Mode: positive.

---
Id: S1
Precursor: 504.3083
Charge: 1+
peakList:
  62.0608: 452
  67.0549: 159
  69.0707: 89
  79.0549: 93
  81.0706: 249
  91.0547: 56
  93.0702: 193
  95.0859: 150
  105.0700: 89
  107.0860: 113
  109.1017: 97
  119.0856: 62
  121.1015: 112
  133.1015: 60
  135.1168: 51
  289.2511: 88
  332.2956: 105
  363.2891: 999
LPE 20:3, C25H46NO7P, [M+H]+; lysophosphatidylethanolamine by its class-specific fragments. RT = 372 s.
Assigned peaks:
  363.2891 = C23H39O3+
  332.2956 = C22H38NO+
  135.1168 = C10H15+
  133.1015 = C10H13+
  121.1015 = C9H13+
  119.0856 = C9H11+
  109.1017 = C8H13+
  107.0860 = C8H11+
  105.0700 = C8H9+
  95.0859 = C7H11+
  93.0702 = C7H9+
  91.0547 = C7H7+
  81.0706 = C6H9+
  79.0549 = C6H7+
  69.0707 = C5H9+
  67.0549 = C5H7+
  62.0608 = C2H8NO+

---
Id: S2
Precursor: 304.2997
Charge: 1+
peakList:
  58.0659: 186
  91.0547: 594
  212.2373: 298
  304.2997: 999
Benzododecinium, CCCCCCCCCCCC[N+](C)(C)Cc1ccccc1 or a close isomer (C21H38N, [M]+). Estimated probability 0.97. RT = 373 s.
Chance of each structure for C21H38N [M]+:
  Benzododecinium, CCCCCCCCCCCC[N+](C)(C)Cc1ccccc1, p=0.97
  other, p=0.03
Assigned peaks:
  304.2997 = precursor
  212.2373 = C14H30N+ (loss of C7H8)
  91.0547 = C7H7+
  58.0659 = C3H8N+

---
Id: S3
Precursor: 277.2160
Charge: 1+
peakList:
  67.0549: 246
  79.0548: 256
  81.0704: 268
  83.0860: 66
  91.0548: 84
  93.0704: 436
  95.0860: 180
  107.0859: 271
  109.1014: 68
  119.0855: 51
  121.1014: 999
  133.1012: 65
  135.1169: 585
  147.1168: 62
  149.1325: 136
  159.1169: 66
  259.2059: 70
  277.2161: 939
Composition C18H29O2+; not identified further. Estimated probability 1.00. RT = 373 s.
Assigned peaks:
  277.2161 = precursor
  259.2059 = C18H27O+ (loss of H2O)
  159.1169 = C12H15+
  149.1325 = C11H17+
  147.1168 = C11H15+
  135.1169 = C10H15+
  133.1012 = C10H13+
  121.1014 = C9H13+
  119.0855 = C9H11+
  109.1014 = C8H13+
  107.0859 = C8H11+
  95.0860 = C7H11+
  93.0704 = C7H9+
  91.0548 = C7H7+
  83.0860 = C6H11+
  81.0704 = C6H9+
  79.0548 = C6H7+
  67.0549 = C5H7+

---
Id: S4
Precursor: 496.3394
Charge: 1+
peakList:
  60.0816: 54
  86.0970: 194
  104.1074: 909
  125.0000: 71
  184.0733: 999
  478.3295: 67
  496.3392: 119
Level 3: LPC 16:0 | C24H50NO7P | [M+H]+. RT = 375 s.
Assigned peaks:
  496.3392 = precursor
  478.3295 = C24H49NO6P+ (loss of H2O)
  184.0733 = C5H15NO4P+
  125.0000 = C2H6O4P+
  104.1074 = C5H14NO+
  86.0970 = C5H12N+
  60.0816 = C3H10N+

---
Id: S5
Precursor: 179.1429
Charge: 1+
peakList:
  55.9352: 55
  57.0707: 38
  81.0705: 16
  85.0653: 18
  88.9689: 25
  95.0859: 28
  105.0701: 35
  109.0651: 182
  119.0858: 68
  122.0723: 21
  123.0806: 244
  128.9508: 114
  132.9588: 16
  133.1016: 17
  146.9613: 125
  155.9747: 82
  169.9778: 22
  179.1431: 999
Composition C12H19O+; not identified further. Estimated probability 0.93. RT = 375 s.
Chance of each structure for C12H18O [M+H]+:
  Amylmetacresol, CCCCCc1ccc(C)cc1O, p=0.12
  2-[(E)-hex-1-enyl]-3-methylcyclopent-2-en-1-one, CCCCC=CC1=C(C)CCC1=O, p=0.06
  2-hexyl-5-methylidenecyclopent-2-en-1-one, C=C1CC=C(CCCCCC)C1=O, p=0.05
  other, p=0.77
Assigned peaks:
  179.1431 = precursor
  133.1016 = C10H13+ (loss of C2H6O)
  123.0806 = C8H11O+ (loss of C4H8)
  119.0858 = C9H11+ (loss of C3H8O)
  109.0651 = C7H9O+ (loss of C5H10)
  105.0701 = C8H9+ (loss of C4H10O)
  95.0859 = C7H11+ (loss of C5H8O)
  85.0653 = C5H9O+ (loss of C7H10)
  81.0705 = C6H9+ (loss of C6H10O)
  57.0707 = C4H9+

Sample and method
Sample origin: Mus musculus
MS platform: Q Exactive
Sample: material: blood serum; method: C18 RP UHPLC, Q Exactive, positive mode; extract: 80% methanol; treatment: LCMV infection (lymphocytic choriomeningitis virus)
Dataset: Lab Serum Samples 11122019
MassIVE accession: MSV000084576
